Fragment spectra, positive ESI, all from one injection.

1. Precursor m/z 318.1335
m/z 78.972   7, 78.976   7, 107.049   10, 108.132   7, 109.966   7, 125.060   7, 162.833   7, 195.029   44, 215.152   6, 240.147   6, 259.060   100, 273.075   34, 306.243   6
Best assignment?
The ion is C17H20NO5+. Observed at 2.7 min.
Assigned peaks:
- 259.060 C14H11O5+ (C3H9N lost)
- 195.029 C9H7O5+ (C8H13N lost)
- 125.060 C7H9O2+ (C10H11NO3 lost)
- 107.049 C7H7O+

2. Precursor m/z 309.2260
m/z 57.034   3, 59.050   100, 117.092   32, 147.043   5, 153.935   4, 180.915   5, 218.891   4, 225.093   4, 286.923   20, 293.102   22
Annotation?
Likely formula C15H32O6 ([M+H]+, ion C15H33O6+). Class: Organooxygen compounds. Observed at 2.5 min.
Assigned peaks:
- 117.092 C6H13O2+ (C9H20O4 lost)
- 59.050 C3H7O+
Candidates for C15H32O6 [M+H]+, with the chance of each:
- PPG (5), CC(O)COC(C)COC(C)COC(C)COC(C)CO, p=0.28
- CC(O)COCC(C)OC(C)COCC(C)OC(C)CO, p=0.08
- CC(O)COC(C)COCC(C)OCC(C)OCC(C)O, p=0.04
- OCCCOCCCOCCCOCCCOCCCO, p=0.03
- not listed, p=0.57

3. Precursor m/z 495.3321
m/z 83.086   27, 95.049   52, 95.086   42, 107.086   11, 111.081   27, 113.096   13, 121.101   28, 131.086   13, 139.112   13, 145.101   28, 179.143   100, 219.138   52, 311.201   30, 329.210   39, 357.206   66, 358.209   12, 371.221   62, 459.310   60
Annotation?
Level 3: C28H46O7 | [M+H]+ | CC(CC(O)C(C)(O)C1CCC2(O)C3=C(CCC12C)C1(C)CC(O)C(O)CC1C(=O)C3)C(C)(C)O or isomer. Observed at 2.3 min.
Assigned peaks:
- 459.310 C28H43O5+ (2 H2O lost)
- 219.138 C14H19O2+
- 179.143 C12H19O+
- 145.101 C11H13+
- 139.112 C9H15O+
- 131.086 C10H11+
- 121.101 C9H13+
- 113.096 C7H13O+
- 111.081 C7H11O+
- 107.086 C8H11+
- 95.086 C7H11+
- 95.049 C6H7O+
- 83.086 C6H11+

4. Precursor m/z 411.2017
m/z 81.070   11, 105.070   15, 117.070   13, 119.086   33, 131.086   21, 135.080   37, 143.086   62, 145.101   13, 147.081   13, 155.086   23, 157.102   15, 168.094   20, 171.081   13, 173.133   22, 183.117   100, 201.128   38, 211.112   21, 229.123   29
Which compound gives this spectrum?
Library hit: C=CC1(C)CC(OC(=O)C(=C)C(O)CO)C(C(=C)C(=O)OC)C(O)C1C(=C)CO; C21H30O8; [M+H]+. Observed at 2.8 min.
Assigned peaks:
- 229.123 C15H17O2+ (C6H14O6 lost)
- 211.112 C15H15O+
- 201.128 C14H17O+
- 183.117 C14H15+
- 173.133 C13H17+
- 171.081 C12H11O+
- 168.094 C13H12+•
- 157.102 C12H13+
- 155.086 C12H11+
- 147.081 C10H11O+
- 145.101 C11H13+
- 143.086 C11H11+
- 135.080 C9H11O+
- 131.086 C10H11+
- 119.086 C9H11+
- 117.070 C9H9+
- 105.070 C8H9+
- 81.070 C6H9+

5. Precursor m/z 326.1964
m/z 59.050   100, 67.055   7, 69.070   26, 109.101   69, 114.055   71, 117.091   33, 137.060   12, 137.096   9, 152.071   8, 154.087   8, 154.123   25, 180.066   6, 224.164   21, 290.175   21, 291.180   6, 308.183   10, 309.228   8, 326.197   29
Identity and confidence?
The ion is C17H28NO5+. Observed at 2.8 min.
Assigned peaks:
- 326.197 C17H28NO5+ precursor
- 290.175 C17H24NO3+ (2 H2O lost)
- 224.164 C13H22NO2+ (C4H6O3 lost)
- 180.066 C9H10NO3+ (C8H18O2 lost)
- 154.123 C9H16NO+ (C8H12O4 lost)
- 154.087 C8H12NO2+ (C9H16O3 lost)
- 152.071 C8H10NO2+ (C9H18O3 lost)
- 137.096 C9H13O+ (C8H15NO4 lost)
- 137.060 C8H9O2+ (C9H19NO3 lost)
- 117.091 C6H13O2+
- 114.055 C5H8NO2+
- 109.101 C8H13+
- 69.070 C5H9+
- 67.055 C5H7+
- 59.050 C3H7O+

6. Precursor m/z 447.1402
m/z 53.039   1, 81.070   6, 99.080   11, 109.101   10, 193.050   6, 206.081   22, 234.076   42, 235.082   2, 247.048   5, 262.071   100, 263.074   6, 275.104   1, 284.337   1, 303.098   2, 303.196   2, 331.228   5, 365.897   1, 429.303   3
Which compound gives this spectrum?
C21H22N2O9, [M+H]+: Trichodermamide C or an isomer (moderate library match). COc1ccc2cc(N(C)C(=O)C3=NOC4C(O)C=CC(O)C4(O)C3)c(=O)oc2c1OC. Class: Phenylpropanoids and polyketides > Coumarins and derivatives. Observed at 2.3 min.
Assigned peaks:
- 303.098 C15H15N2O5+ (C6H8O4 lost)
- 262.071 C13H12NO5+ (C8H11NO4 lost)
- 234.076 C12H12NO4+
- 206.081 C11H12NO3+
- 193.050 C10H9O4+

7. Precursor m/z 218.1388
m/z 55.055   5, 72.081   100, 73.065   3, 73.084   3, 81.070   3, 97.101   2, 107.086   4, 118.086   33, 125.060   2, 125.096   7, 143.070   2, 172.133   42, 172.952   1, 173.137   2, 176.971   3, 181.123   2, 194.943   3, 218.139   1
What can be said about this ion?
The ion is C10H20NO4+. Class: Carboxylic acids and derivatives. Observed at 2.3 min.
Assigned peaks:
- 218.139 C10H20NO4+ precursor
- 172.133 C9H18NO2+ (CH2O2 lost)
- 125.096 C8H13O+ (C2H7NO3 lost)
- 118.086 C5H12NO2+ (C5H8O2 lost)
- 72.081 C4H10N+ (C6H10O4 lost)
- 55.055 C4H7+ (C6H13NO4 lost)

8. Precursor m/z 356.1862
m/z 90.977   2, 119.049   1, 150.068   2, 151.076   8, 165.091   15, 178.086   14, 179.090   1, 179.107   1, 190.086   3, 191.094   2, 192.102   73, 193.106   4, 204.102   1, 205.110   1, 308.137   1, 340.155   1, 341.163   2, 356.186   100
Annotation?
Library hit: Tetrahydropalmatine; C21H25NO4; [M+H]+; COc1cc2c(cc1OC)C1Cc3ccc(OC)c(OC)c3CN1CC2. Class: Alkaloids and derivatives / Protoberberine alkaloids and derivatives. Observed at 2.8 min.
Assigned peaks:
- 356.186 C21H26NO4+ precursor
- 340.155 C20H22NO4+ (CH4 lost)
- 204.102 C12H14NO2+ (C9H12O2 lost)
- 192.102 C11H14NO2+ (C10H12O2 lost)
- 190.086 C11H12NO2+ (C10H14O2 lost)
- 165.091 C10H13O2+ (C11H13NO2 lost)
- 151.076 C9H11O2+

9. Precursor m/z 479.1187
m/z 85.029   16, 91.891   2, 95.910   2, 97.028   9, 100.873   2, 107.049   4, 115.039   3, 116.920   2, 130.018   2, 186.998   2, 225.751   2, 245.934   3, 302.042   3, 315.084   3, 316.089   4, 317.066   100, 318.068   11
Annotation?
[M+H]+, C22H22O12, COc1cc(-c2oc3cc(O)cc(O)c3c(=O)c2OC2OC(CO)C(O)C(O)C2O)ccc1O, Isorhamnetin-3-O-glucoside [level 2] Alternative with the same formula: Rhamnetin 3-galactoside (COc1cc(O)c2c(=O)c(OC3OC(CO)C(O)C(O)C3O)c(-c3ccc(O)c(O)c3)oc2c1). Class: Phenylpropanoids and polyketides / Flavonoids. Observed at 2.6 min.
Assigned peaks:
- 317.066 C16H13O7+ (C6H10O5 lost)
- 97.028 C5H5O2+
- 85.029 C4H5O2+

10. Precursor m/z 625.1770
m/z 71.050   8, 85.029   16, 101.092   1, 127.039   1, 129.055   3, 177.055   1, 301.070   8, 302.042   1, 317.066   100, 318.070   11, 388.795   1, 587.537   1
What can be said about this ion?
Putatively isorhamnetin-3-O-rutinoside (C28H32O16, [M+H]+): COc1cc(-c2oc3cc(O)cc(O)c3c(=O)c2OC2OC(COC3OC(C)C(O)C(O)C3O)C(O)C(O)C2O)ccc1O Stereochemistry is not determined. Observed at 2.5 min.
Assigned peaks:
- 317.066 C16H13O7+
- 129.055 C6H9O3+
- 85.029 C4H5O2+
- 71.050 C4H7O+

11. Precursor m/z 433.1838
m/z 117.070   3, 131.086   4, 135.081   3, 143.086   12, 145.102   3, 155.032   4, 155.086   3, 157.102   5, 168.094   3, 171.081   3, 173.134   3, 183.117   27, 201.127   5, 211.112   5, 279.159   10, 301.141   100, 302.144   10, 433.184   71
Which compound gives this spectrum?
Likely formula C21H30O8 ([M+Na]+, ion C21H30NaO8+). Class: Prenol lipids. Observed at 2.7 min.
Assigned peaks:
- 433.184 C21H30NaO8+ precursor
- 301.141 C16H22NaO4+ (C5H8O4 lost)
- 279.159 C16H23O4+ (C5H7NaO4 lost)
- 211.112 C15H15O+
- 201.127 C14H17O+
- 183.117 C14H15+
- 157.102 C12H13+
- 143.086 C11H11+
- 131.086 C10H11+
Candidates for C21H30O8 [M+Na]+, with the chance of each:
- C=CC1(C)CC(OC(=O)C(=C)C(O)CO)C(C(=C)C(=O)OC)C(O)C1C(=C)CO, p=0.30
- C=C(C(=O)OC1CC(C)(OC)C2CCC(CO)=CC2C1C(=C)C(=O)O)C(O)CO, p=0.08
- not listed, p=0.62

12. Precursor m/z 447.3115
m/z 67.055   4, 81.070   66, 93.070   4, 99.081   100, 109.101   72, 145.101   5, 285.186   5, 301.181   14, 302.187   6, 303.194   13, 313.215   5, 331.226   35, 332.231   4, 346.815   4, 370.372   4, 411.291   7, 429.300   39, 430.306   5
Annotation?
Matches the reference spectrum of Ecdysone. Formula C27H44O6, ion [M+H-H2O]+, structure CC(C(O)CCC(C)(C)O)C1CCC2(O)C3=CC(=O)C4CC(O)C(O)CC4(C)C3CCC12C. Observed at 2.6 min.
Assigned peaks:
- 429.300 C27H41O4+ (H2O lost)
- 411.291 C27H39O3+ (2 H2O lost)
- 331.226 C21H31O3+ (C6H12O2 lost)
- 303.194 C19H27O3+ (C8H16O2 lost)
- 301.181 C19H25O3+ (C8H18O2 lost)
- 285.186 C19H25O2+ (C8H18O3 lost)
- 145.101 C11H13+
- 109.101 C8H13+
- 99.081 C6H11O+
- 93.070 C7H9+
- 81.070 C6H9+
- 67.055 C5H7+

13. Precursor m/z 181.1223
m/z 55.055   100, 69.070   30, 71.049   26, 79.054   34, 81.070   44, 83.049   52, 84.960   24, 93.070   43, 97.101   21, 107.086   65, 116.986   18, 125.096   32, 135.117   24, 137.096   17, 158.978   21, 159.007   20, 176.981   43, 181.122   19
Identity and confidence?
The ion is C11H17O2+. Observed at 2.5 min.
Assigned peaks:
- 181.122 C11H17O2+ precursor
- 137.096 C9H13O+ (C2H4O lost)
- 135.117 C10H15+ (CH2O2 lost)
- 125.096 C8H13O+ (C3H4O lost)
- 107.086 C8H11+ (C3H6O2 lost)
- 97.101 C7H13+ (C4H4O2 lost)
- 93.070 C7H9+ (C4H8O2 lost)
- 83.049 C5H7O+ (C6H10O lost)
- 81.070 C6H9+ (C5H8O2 lost)
- 79.054 C6H7+ (C5H10O2 lost)
- 71.049 C4H7O+ (C7H10O lost)
- 69.070 C5H9+ (C6H8O2 lost)
- 55.055 C4H7+ (C7H10O2 lost)

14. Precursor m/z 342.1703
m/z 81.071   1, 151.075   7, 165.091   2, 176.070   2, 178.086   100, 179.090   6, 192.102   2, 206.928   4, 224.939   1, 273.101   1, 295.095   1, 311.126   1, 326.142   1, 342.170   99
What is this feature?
The ion is C20H24NO4+. Observed at 2.3 min.
Assigned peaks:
- 342.170 C20H24NO4+ precursor
- 178.086 C10H12NO2+ (C10H12O2 lost)
- 151.075 C9H11O2+ (C11H13NO2 lost)

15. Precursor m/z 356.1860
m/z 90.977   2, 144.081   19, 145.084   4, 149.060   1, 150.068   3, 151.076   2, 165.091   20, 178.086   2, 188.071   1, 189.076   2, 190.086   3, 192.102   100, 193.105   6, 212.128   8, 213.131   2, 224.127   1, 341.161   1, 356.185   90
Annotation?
[M+H]+ of C21H25NO4. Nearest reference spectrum Tetrahydropalmatine, C1c2c(ccc(OC)c2OC)CC2c3cc(OC)c(OC)cc3CCN12; the fit is partial, so an isomer is as likely. Observed at 2.1 min.
Assigned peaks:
- 356.185 C21H26NO4+ precursor
- 192.102 C11H14NO2+ (C10H12O2 lost)
- 190.086 C11H12NO2+ (C10H14O2 lost)
- 165.091 C10H13O2+ (C11H13NO2 lost)
- 151.076 C9H11O2+

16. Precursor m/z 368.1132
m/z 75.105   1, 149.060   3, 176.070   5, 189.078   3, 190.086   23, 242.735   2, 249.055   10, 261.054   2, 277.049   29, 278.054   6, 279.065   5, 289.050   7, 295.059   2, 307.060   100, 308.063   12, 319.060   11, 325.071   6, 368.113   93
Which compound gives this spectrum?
Putatively Bicuculline (C20H17NO6, [M+H]+): CN1CCc2cc3c(cc2C1C1OC(=O)c2c1ccc1c2OCO1)OCO3. Observed at 2.4 min.
Assigned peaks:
- 368.113 C20H18NO6+ precursor
- 325.071 C18H13O6+ (C2H5N lost)
- 319.060 C19H11O5+ (CH7NO lost)
- 307.060 C18H11O5+ (C2H7NO lost)
- 295.059 C17H11O5+ (C3H7NO lost)
- 279.065 C17H11O4+ (C3H7NO2 lost)
- 277.049 C17H9O4+ (C3H9NO2 lost)
- 261.054 C17H9O3+ (C3H9NO3 lost)
- 249.055 C16H9O3+ (C4H9NO3 lost)
- 190.086 C11H12NO2+ from *C1c2cc3c(cc2CCN1C)OCO3
- 176.070 C10H10NO2+ (C10H8O4 lost)
- 149.060 C9H9O2+

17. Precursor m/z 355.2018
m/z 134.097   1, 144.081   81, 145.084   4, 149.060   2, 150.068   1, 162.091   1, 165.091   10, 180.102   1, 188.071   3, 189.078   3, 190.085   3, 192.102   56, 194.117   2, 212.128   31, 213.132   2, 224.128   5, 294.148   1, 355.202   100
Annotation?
Level 3: C21H26N2O3 | [M+H]+ | Yohimbine or isomer | COC(=O)C1C(O)CCC2CN3CCc4c([nH]c5ccccc45)C3CC21. Belongs to Alkaloids and derivatives > Yohimbine alkaloids. Observed at 2.2 min.
Assigned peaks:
- 355.202 C21H27N2O3+ precursor
- 294.148 C19H20NO2+ (C2H7NO lost)
- 224.128 C12H18NO3+ (C9H9N lost)
- 212.128 C11H18NO3+ (C10H9N lost)
- 194.117 C11H16NO2+ (C10H11NO lost)
- 180.102 C10H14NO2+ (C11H13NO lost)
- 162.091 C10H12NO+ (C11H15NO2 lost)
- 144.081 C10H10N+
- 134.097 C9H12N+

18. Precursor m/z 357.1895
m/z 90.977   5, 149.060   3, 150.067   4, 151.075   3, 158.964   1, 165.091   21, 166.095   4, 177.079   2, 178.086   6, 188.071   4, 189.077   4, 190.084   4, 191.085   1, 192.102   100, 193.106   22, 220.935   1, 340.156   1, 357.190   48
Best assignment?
Unknown. Observed at 2.6 min.

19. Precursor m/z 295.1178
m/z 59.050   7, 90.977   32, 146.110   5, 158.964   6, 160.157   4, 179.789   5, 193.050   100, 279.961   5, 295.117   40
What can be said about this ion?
Unassigned. Observed at 2.2 min.

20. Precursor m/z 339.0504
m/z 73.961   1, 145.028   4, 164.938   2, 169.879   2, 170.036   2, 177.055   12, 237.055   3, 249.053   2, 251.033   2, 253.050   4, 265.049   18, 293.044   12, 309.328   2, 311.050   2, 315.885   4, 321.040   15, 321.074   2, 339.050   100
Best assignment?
Likely formula C18H10O7 ([M+H]+, ion C18H11O7+). Observed at 2.3 min.
Assigned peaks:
- 339.050 C18H11O7+ precursor
- 293.044 C17H9O5+ (CH2O2 lost)
- 265.049 C16H9O4+ (C2H2O3 lost)
- 253.050 C15H9O4+ (C3H2O3 lost)
- 237.055 C15H9O3+ (C3H2O4 lost)
- 145.028 C9H5O2+ (C9H6O5 lost)

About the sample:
Acquired on: Q-Exactive plus
Material: NIH standard mixture
Run type: standard
Method: MS1 resolution 35K, TOP4
Dose: concentration level 2
Project: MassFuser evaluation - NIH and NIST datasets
